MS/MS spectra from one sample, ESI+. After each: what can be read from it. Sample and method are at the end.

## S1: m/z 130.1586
(52.927) 1 | (57.070) 20 <C4H9+ loss of C4H11N> | (72.080) 1 | (74.096) 24 <C4H12N+ loss of C4H8>
(83.067) 1 | (84.044) 4 | (88.075) 5 | (88.112) 10 <C5H14N+ loss of C3H6>
(118.943) 1 | (130.159) 100 <precursor>
Ion formula C8H20N+; adduct and structure open. Class: Organonitrogen compounds. Confidence 1.00. RT 1706 s.

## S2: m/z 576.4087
(57.070) 39 <C4H9+> | (60.081) 9 | (64.977) 14 | (73.065) 3
(87.044) 18 <C4H7O2+> | (89.059) 100 <C4H9O2+> | (121.064) 23 <C8H9O+> | (133.085) 66 <C6H13O3+>
(147.080) 7 <C10H11O+> | (158.964) 31 | (165.091) 24 <C10H13O2+> | (177.111) 11 <C8H17O4+>
(191.105) 3 | (209.116) 3 | (233.189) 26 <C16H25O+> | (277.215) 35 <C18H29O2+>
(488.882) 4 | (576.413) 9 <precursor>
Ion formula C30H58NO9+; adduct and structure open. Class: Benzene and substituted derivatives. Confidence 0.99. RT 1755 s.

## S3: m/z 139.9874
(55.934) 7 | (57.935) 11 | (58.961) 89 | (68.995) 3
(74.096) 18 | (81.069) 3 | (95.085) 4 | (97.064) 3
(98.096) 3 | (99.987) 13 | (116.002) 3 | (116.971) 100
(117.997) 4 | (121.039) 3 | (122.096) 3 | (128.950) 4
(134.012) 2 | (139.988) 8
No confident match or formula. RT 1656 s.

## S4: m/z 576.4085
(57.070) 42 <C4H9+> | (60.081) 7 | (64.977) 15 | (87.044) 14 <C4H7O2+>
(89.059) 100 <C4H9O2+> | (121.064) 24 <C8H9O+> | (133.085) 61 <C6H13O3+> | (147.080) 9 <C10H11O+>
(158.963) 26 | (165.090) 24 <C10H13O2+> | (177.112) 12 <C8H17O4+> | (191.105) 3
(209.116) 3 | (233.189) 29 <C16H25O+> | (275.236) 3 | (277.215) 40 <C18H29O2+>
(278.220) 3 | (576.415) 13 <precursor>
Ion formula C30H58NO9+; adduct and structure open. Confidence 1.00. RT 1787 s.

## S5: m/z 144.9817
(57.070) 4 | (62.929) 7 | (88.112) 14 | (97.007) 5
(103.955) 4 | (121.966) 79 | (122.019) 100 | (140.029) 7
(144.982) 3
Unknown. RT 1733 s.

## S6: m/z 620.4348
(57.070) 40 <C4H9+> | (60.081) 6 | (87.044) 21 <C4H7O2+> | (89.059) 100 <C4H9O2+>
(121.064) 20 <C8H9O+> | (131.070) 3 | (133.085) 65 <C6H13O3+> | (147.080) 11 <C10H11O+>
(149.096) 2 | (165.090) 18 <C10H13O2+> | (177.111) 10 <C8H17O4+> | (193.122) 2
(209.116) 3 | (233.189) 28 <C16H25O+> | (277.215) 36 <C18H29O2+> | (354.267) 8
(421.198) 3 | (620.436) 8 <precursor>
Ion formula C32H62NO10+; adduct and structure open. Confidence 1.00. RT 1743 s.

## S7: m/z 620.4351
(57.070) 37 <C4H9+> | (60.081) 3 | (73.104) 6 | (73.108) 11
(87.044) 19 <C4H7O2+> | (89.059) 100 <C4H9O2+> | (121.064) 16 <C8H9O+> | (131.070) 4 <C6H11O3+>
(133.085) 55 <C6H13O3+> | (147.080) 12 <C10H11O+> | (165.090) 19 <C10H13O2+> | (177.112) 9 <C8H17O4+>
(209.117) 4 <C12H17O3+> | (233.189) 32 <C16H25O+> | (277.215) 38 <C18H29O2+> | (278.220) 3
(354.268) 3 | (620.435) 8 <precursor>
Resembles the [M+NH4]+ spectrum of Nonoxynol-9 (CCCCCCCCCc1ccc(OCCOCCOCCOCCOCCOCCOCCOCCOCCO)cc1, m/z 634.4525); the precursor differs by -CH2. (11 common, 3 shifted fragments) That gives C32H58O10 ([M+NH4]+). Most simply one CH2 fewer (demethylated form or lower homolog), position undetermined. The scaffold is a hypothesis. RT 1764 s.

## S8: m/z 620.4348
(57.070) 41 <C4H9+> | (60.081) 3 | (87.044) 19 <C4H7O2+> | (89.059) 100 <C4H9O2+>
(121.064) 15 <C8H9O+> | (131.070) 2 <C6H11O3+> | (133.085) 60 <C6H13O3+> | (147.080) 8 <C10H11O+>
(149.096) 2 <C10H13O+> | (163.112) 2 <C11H15O+> | (165.091) 16 <C10H13O2+> | (177.111) 7 <C8H17O4+>
(233.189) 29 <C16H25O+> | (277.215) 32 <C18H29O2+> | (277.242) 2 | (278.218) 2
(354.269) 5 | (620.433) 6 <precursor>
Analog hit: Nonoxynol-9 | CCCCCCCCCc1ccc(OCCOCCOCCOCCOCCOCCOCCOCCOCCO)cc1 | [M+NH4]+ | delta -14.0157 | -CH2. (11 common, 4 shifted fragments) Likely C32H58O10, observed as [M+NH4]+. Likely change: one CH2 fewer (demethylated form or lower homolog). The scaffold is a hypothesis. RT 1688 s.

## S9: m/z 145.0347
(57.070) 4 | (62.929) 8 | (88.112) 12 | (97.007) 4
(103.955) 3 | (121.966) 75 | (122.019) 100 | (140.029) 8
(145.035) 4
Unknown. RT 1758 s.

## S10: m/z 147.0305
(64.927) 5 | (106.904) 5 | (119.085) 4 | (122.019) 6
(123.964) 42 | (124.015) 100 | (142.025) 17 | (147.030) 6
Unknown. RT 1673 s.

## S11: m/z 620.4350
(57.070) 41 <C4H9+> | (60.081) 4 | (72.043) 32 | (87.044) 19 <C4H7O2+>
(89.059) 100 <C4H9O2+> | (121.064) 16 <C8H9O+> | (133.086) 60 <C6H13O3+> | (147.080) 12 <C10H11O+>
(165.090) 18 <C10H13O2+> | (177.111) 10 <C8H17O4+> | (191.106) 3 | (209.117) 3
(233.189) 32 <C16H25O+> | (277.215) 32 <C18H29O2+> | (278.218) 3 | (354.268) 9
(421.201) 3 | (620.438) 4 <precursor>
Ion formula C32H62NO10+; adduct and structure open. Confidence 1.00. RT 1775 s.

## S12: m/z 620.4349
(57.070) 44 <C4H9+> | (60.081) 2 | (87.044) 19 <C4H7O2+> | (89.059) 100 <C4H9O2+>
(121.064) 18 <C8H9O+> | (131.070) 2 <C6H11O3+> | (133.085) 62 <C6H13O3+> | (147.080) 10 <C10H11O+>
(149.095) 2 <C10H13O+> | (165.091) 20 <C10H13O2+> | (177.112) 9 <C8H17O4+> | (209.116) 5 <C12H17O3+>
(233.189) 31 <C16H25O+> | (234.191) 2 | (277.215) 36 <C18H29O2+> | (354.267) 9
(421.199) 6 | (620.439) 6 <precursor>
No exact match. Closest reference: Nonoxynol-9, CCCCCCCCCc1ccc(OCCOCCOCCOCCOCCOCCOCCOCCOCCO)cc1 ([M+NH4]+ 634.4525), shifted by -14.0157 (-CH2). (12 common, 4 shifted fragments) Ion C32H62NO10+, neutral C32H58O10. Most simply one CH2 fewer (demethylated form or lower homolog), position undetermined. The link is tentative. RT 1667 s.

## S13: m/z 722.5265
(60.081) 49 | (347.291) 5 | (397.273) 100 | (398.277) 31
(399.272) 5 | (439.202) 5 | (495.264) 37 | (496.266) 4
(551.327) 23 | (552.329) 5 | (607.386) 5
Unknown. RT 1734 s.

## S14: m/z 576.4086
(57.070) 39 <C4H9+> | (60.081) 6 | (64.977) 11 | (87.044) 16 <C4H7O2+>
(89.059) 100 <C4H9O2+> | (121.064) 24 <C8H9O+> | (133.085) 61 <C6H13O3+> | (147.079) 10 <C10H11O+>
(149.096) 3 | (158.964) 25 | (165.090) 22 <C10H13O2+> | (167.107) 5 <C10H15O2+>
(177.112) 10 <C8H17O4+> | (209.116) 7 <C12H17O3+> | (233.189) 26 <C16H25O+> | (277.215) 36 <C18H29O2+>
(278.219) 6 | (576.415) 9 <precursor>
Ion formula C30H58NO9+; adduct and structure open. Class: Benzene and substituted derivatives. Confidence 0.99. RT 1668 s.

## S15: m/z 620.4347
(57.070) 39 <C4H9+> | (60.081) 3 | (71.998) 28 | (72.002) 9
(87.044) 17 <C4H7O2+> | (89.059) 100 <C4H9O2+> | (121.064) 14 <C8H9O+> | (131.070) 3 <C6H11O3+>
(133.085) 60 <C6H13O3+> | (147.080) 10 <C10H11O+> | (165.090) 19 <C10H13O2+> | (177.112) 12 <C8H17O4+>
(209.116) 3 <C12H17O3+> | (233.189) 29 <C16H25O+> | (277.215) 34 <C18H29O2+> | (278.218) 3
(354.268) 3 | (620.438) 9 <precursor>
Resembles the [M+NH4]+ spectrum of Nonoxynol-9 (CCCCCCCCCc1ccc(OCCOCCOCCOCCOCCOCCOCCOCCOCCO)cc1, m/z 634.4525); the precursor differs by -CH2. (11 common, 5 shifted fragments) Likely C32H58O10, observed as [M+NH4]+. Suggests one CH2 fewer (demethylated form or lower homolog). The scaffold is a hypothesis. RT 1732 s.

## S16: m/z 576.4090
(57.070) 39 <C4H9+> | (60.081) 7 | (64.977) 16 | (72.034) 34
(72.039) 8 | (87.044) 17 <C4H7O2+> | (89.059) 100 <C4H9O2+> | (121.064) 25 <C8H9O+>
(131.070) 4 | (133.085) 72 <C6H13O3+> | (147.080) 11 <C10H11O+> | (158.964) 32
(165.090) 24 <C10H13O2+> | (177.111) 10 <C8H17O4+> | (209.117) 3 | (233.190) 28 <C16H25O+>
(277.215) 38 <C18H29O2+> | (576.415) 12 <precursor>
Ion formula C30H58NO9+; adduct and structure open. Class: Benzene and substituted derivatives. Confidence 0.99. RT 1776 s.

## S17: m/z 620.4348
(57.070) 39 <C4H9+> | (87.044) 17 <C4H7O2+> | (89.059) 100 <C4H9O2+> | (90.062) 2
(121.064) 18 <C8H9O+> | (133.085) 60 <C6H13O3+> | (147.080) 12 <C10H11O+> | (149.095) 2 <C10H13O+>
(165.090) 14 <C10H13O2+> | (177.111) 9 <C8H17O4+> | (191.106) 3 <C12H15O2+> | (209.116) 3 <C12H17O3+>
(233.189) 25 <C16H25O+> | (234.193) 3 | (277.215) 34 <C18H29O2+> | (354.268) 6
(433.199) 2 | (620.437) 9 <precursor>
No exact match. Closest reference: Nonoxynol-9, CCCCCCCCCc1ccc(OCCOCCOCCOCCOCCOCCOCCOCCOCCO)cc1 ([M+NH4]+ 634.4525), shifted by -14.0157 (-CH2). (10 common, 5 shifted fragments) So [M+NH4]+ of C32H58O10. Suggests one CH2 fewer (demethylated form or lower homolog). The link is tentative. RT 1710 s.

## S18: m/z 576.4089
(57.070) 36 <C4H9+> | (60.081) 7 | (64.977) 11 | (87.044) 14 <C4H7O2+>
(89.059) 100 <C4H9O2+> | (121.064) 25 <C8H9O+> | (133.085) 60 <C6H13O3+> | (147.080) 7 <C10H11O+>
(149.096) 5 <C10H13O+> | (158.964) 23 | (165.091) 26 <C10H13O2+> | (177.112) 12 <C8H17O4+>
(209.116) 6 <C12H17O3+> | (233.189) 26 <C16H25O+> | (277.186) 2 | (277.215) 40 <C18H29O2+>
(488.882) 5 | (576.415) 8 <precursor>
Ion formula C30H58NO9+; adduct and structure open. Confidence 1.00. RT 1657 s.

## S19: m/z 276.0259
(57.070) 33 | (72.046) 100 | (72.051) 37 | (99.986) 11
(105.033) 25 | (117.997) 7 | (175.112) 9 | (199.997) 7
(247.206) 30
Unknown. RT 1660 s.

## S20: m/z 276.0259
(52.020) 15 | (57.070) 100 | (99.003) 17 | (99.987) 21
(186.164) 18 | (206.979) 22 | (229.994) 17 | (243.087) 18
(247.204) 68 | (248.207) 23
Unassigned. RT 1702 s.

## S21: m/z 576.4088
(57.070) 45 <C4H9+> | (60.081) 8 | (64.977) 13 | (87.044) 16 <C4H7O2+>
(89.059) 100 <C4H9O2+> | (121.064) 28 <C8H9O+> | (131.070) 4 | (133.085) 67 <C6H13O3+>
(147.080) 8 <C10H11O+> | (149.096) 3 | (158.964) 25 | (165.091) 27 <C10H13O2+>
(177.112) 12 <C8H17O4+> | (209.117) 8 <C12H17O3+> | (233.189) 36 <C16H25O+> | (277.215) 38 <C18H29O2+>
(488.883) 6 | (576.415) 11 <precursor>
Ion formula C30H58NO9+; adduct and structure open. Confidence 1.00. RT 1700 s.

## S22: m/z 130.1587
(57.070) 18 <C4H9+ loss of C4H11N> | (74.096) 22 <C4H12N+ loss of C4H8> | (79.076) 1 | (84.044) 3
(86.096) 1 | (88.075) 4 | (88.112) 13 <C5H14N+ loss of C3H6> | (130.159) 100 <precursor>
Ion formula C8H20N+; adduct and structure open. Confidence 1.00. RT 1769 s.

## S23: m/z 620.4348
(57.070) 38 <C4H9+> | (60.081) 3 | (87.044) 16 <C4H7O2+> | (89.059) 100 <C4H9O2+>
(121.064) 19 <C8H9O+> | (131.070) 6 <C6H11O3+> | (133.085) 59 <C6H13O3+> | (147.080) 8 <C10H11O+>
(165.090) 17 <C10H13O2+> | (177.111) 7 <C8H17O4+> | (209.117) 2 <C12H17O3+> | (233.189) 31 <C16H25O+>
(234.193) 3 | (277.215) 31 <C18H29O2+> | (278.218) 3 | (354.268) 6
(620.441) 6 <precursor>
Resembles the [M+NH4]+ spectrum of Nonoxynol-9 (CCCCCCCCCc1ccc(OCCOCCOCCOCCOCCOCCOCCOCCOCCO)cc1, m/z 634.4525); the precursor differs by -CH2. 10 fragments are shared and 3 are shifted. That gives C32H58O10 ([M+NH4]+). Likely change: one CH2 fewer (demethylated form or lower homolog). The link is tentative. RT 1677 s.

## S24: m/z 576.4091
(57.070) 41 <C4H9+> | (60.081) 7 | (64.977) 15 | (72.038) 35
(87.044) 16 <C4H7O2+> | (89.059) 100 <C4H9O2+> | (121.064) 24 <C8H9O+> | (133.085) 61 <C6H13O3+>
(147.080) 12 <C10H11O+> | (158.964) 28 | (165.090) 23 <C10H13O2+> | (167.107) 2
(177.111) 12 <C8H17O4+> | (209.117) 6 <C12H17O3+> | (233.189) 33 <C16H25O+> | (277.215) 37 <C18H29O2+>
(278.219) 2 | (576.413) 11 <precursor>
Ion formula C30H58NO9+; adduct and structure open. Confidence 1.00. RT 1678 s.

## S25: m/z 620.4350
(57.070) 32 <C4H9+> | (60.081) 4 | (87.044) 17 <C4H7O2+> | (89.059) 100 <C4H9O2+>
(121.064) 19 <C8H9O+> | (131.070) 3 <C6H11O3+> | (133.085) 62 <C6H13O3+> | (147.080) 10 <C10H11O+>
(149.095) 2 <C10H13O+> | (158.964) 3 | (165.090) 14 <C10H13O2+> | (177.112) 10 <C8H17O4+>
(209.117) 3 <C12H17O3+> | (233.189) 27 <C16H25O+> | (277.215) 30 <C18H29O2+> | (278.219) 2
(354.269) 4 | (620.437) 6 <precursor>
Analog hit: Nonoxynol-9 | CCCCCCCCCc1ccc(OCCOCCOCCOCCOCCOCCOCCOCCOCCO)cc1 | [M+NH4]+ | delta -14.0157 | -CH2. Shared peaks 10, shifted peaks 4. Formula C32H58O10, [M+NH4]+. Suggests one CH2 fewer (demethylated form or lower homolog). The link is tentative. RT 1786 s.

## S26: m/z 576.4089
(57.070) 37 <C4H9+> | (60.081) 6 | (64.977) 10 | (87.044) 19 <C4H7O2+>
(89.059) 100 <C4H9O2+> | (121.064) 23 <C8H9O+> | (131.070) 3 | (133.086) 62 <C6H13O3+>
(147.080) 9 <C10H11O+> | (149.096) 3 | (158.964) 22 | (165.090) 20 <C10H13O2+>
(177.111) 11 <C8H17O4+> | (209.116) 6 <C12H17O3+> | (233.189) 31 <C16H25O+> | (277.215) 39 <C18H29O2+>
(278.220) 4 | (576.417) 9
Ion formula C30H58NO9+; adduct and structure open. Class: Benzene and substituted derivatives. Confidence 0.99. RT 1689 s.

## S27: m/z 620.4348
(57.070) 39 <C4H9+> | (60.081) 2 | (87.044) 20 <C4H7O2+> | (89.059) 100 <C4H9O2+>
(121.064) 20 <C8H9O+> | (131.070) 6 <C6H11O3+> | (133.086) 56 <C6H13O3+> | (147.080) 9 <C10H11O+>
(149.096) 2 <C10H13O+> | (165.090) 18 <C10H13O2+> | (177.112) 10 <C8H17O4+> | (209.117) 3 <C12H17O3+>
(233.189) 27 <C16H25O+> | (234.193) 3 | (277.215) 38 <C18H29O2+> | (354.267) 5
(620.441) 7 <precursor>
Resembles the [M+NH4]+ spectrum of Nonoxynol-9 (CCCCCCCCCc1ccc(OCCOCCOCCOCCOCCOCCOCCOCCOCCO)cc1, m/z 634.4525); the precursor differs by -CH2. (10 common, 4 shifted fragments) So [M+NH4]+ of C32H58O10. Probably one CH2 fewer (demethylated form or lower homolog); the site is not known. The scaffold is a hypothesis. RT 1721 s.

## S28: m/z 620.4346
(57.070) 38 <C4H9+> | (60.081) 2 | (87.044) 17 <C4H7O2+> | (89.059) 100 <C4H9O2+>
(121.064) 16 <C8H9O+> | (131.070) 3 <C6H11O3+> | (133.085) 57 <C6H13O3+> | (147.080) 11 <C10H11O+>
(149.096) 5 <C10H13O+> | (165.091) 18 <C10H13O2+> | (177.111) 10 <C8H17O4+> | (209.116) 7 <C12H17O3+>
(233.189) 27 <C16H25O+> | (235.142) 2 | (259.205) 2 <C18H27O+> | (277.215) 40 <C18H29O2+>
(354.269) 7 | (620.439) 3 <precursor>
Level 3: related to the [M+NH4]+ ion of Nonoxynol-9, CCCCCCCCCc1ccc(OCCOCCOCCOCCOCCOCCOCCOCCOCCO)cc1, with -CH2 (-14.0157 Da). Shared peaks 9, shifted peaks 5. Ion C32H62NO10+, neutral C32H58O10. Reads as one CH2 fewer (demethylated form or lower homolog). Treat the relationship as a lead only. RT 1699 s.

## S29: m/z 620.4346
(57.070) 46 <C4H9+> | (87.044) 21 <C4H7O2+> | (89.059) 100 <C4H9O2+> | (121.065) 21 <C8H9O+>
(131.070) 3 <C6H11O3+> | (133.085) 65 <C6H13O3+> | (147.080) 9 <C10H11O+> | (165.090) 20 <C10H13O2+>
(177.111) 12 <C8H17O4+> | (191.106) 3 <C12H15O2+> | (209.117) 3 <C12H17O3+> | (233.000) 4
(233.189) 32 <C16H25O+> | (234.192) 3 | (277.215) 35 <C18H29O2+> | (278.219) 3
(354.270) 4 | (620.439) 9 <precursor>
Level 3: related to the [M+NH4]+ ion of Nonoxynol-9, CCCCCCCCCc1ccc(OCCOCCOCCOCCOCCOCCOCCOCCOCCO)cc1, with -CH2 (-14.0157 Da). 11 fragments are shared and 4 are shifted. Formula C32H58O10, [M+NH4]+. Probably one CH2 fewer (demethylated form or lower homolog); the site is not known. The link is tentative. RT 1754 s.

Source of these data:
Species: Staphylococcus aureus
Mass spectrometer: Q Exactive Plus
Extract: trypsin digest in MeOH/H2O 1:1
Strain: SA113
Material: purified lipoprotein Lpl1 tryptic digest
Project: Staphylococcus aureus lipopeptides
